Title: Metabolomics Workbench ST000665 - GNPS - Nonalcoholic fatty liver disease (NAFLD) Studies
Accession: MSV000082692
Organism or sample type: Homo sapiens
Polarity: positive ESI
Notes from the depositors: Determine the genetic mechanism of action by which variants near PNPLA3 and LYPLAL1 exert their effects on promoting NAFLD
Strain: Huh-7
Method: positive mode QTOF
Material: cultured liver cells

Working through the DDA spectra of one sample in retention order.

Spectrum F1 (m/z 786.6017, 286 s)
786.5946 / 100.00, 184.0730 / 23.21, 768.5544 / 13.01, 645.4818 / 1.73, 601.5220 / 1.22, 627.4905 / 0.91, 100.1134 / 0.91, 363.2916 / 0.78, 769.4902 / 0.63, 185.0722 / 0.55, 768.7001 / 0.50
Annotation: Fragments are those of a phosphatidylcholine. Mass fits PC 36:2, C44H84NO8P, as [M+H]+.
Fragment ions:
m/z 184.0730 C5H15NO4P+
m/z 601.5220 C39H69O4+
m/z 786.5946 C44H85NO8P+ precursor

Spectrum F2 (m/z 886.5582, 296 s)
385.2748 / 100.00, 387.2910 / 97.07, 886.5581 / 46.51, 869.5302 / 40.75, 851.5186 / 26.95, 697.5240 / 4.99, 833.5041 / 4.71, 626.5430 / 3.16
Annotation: Ion C50H81NO10P+, likely [M+NH4]+ of C50H77O10P; structure open. Estimated probability 0.98.
Fragment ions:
m/z 385.2748 C25H37O3+
m/z 387.2910 C25H39O3+
m/z 851.5186 C50H76O9P+
m/z 869.5302 C50H78O10P+
m/z 886.5581 C50H81NO10P+ precursor

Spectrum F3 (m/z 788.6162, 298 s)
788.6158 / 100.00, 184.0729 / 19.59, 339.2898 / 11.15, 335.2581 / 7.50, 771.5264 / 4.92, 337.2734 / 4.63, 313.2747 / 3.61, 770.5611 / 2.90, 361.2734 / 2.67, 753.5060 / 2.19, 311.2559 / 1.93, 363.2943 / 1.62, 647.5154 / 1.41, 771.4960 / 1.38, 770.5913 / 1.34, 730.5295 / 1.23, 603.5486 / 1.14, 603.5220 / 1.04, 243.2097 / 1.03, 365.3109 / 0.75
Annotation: [M+H]+ of PC 36:1, C44H86NO8P (rule-based lipid annotation).
Fragment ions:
m/z 184.0729 C5H15NO4P+
m/z 243.2097 C18H27+
m/z 313.2747 C19H37O3+
m/z 335.2581 C21H35O3+
m/z 337.2734 C21H37O3+
m/z 339.2898 C21H39O3+
m/z 361.2734 C23H37O3+
m/z 788.6158 C44H87NO8P+ precursor

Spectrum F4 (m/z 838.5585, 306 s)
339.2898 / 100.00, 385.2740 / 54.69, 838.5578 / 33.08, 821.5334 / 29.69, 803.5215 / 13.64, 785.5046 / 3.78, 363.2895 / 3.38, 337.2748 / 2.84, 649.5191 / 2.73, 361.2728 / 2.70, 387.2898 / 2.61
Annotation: Tentative composition C46H81NO10P+.
Fragment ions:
m/z 339.2898 C21H39O3+
m/z 803.5215 C46H76O9P+
m/z 821.5334 C46H78O10P+
m/z 838.5578 C46H81NO10P+ precursor

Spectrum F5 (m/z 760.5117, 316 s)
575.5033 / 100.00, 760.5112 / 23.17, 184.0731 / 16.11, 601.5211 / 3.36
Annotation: Lipid: PS 34:2 (C40H74NO10P, [M+H]+).
Fragment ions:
m/z 575.5033 C37H67O4+
m/z 760.5112 C40H75NO10P+ precursor
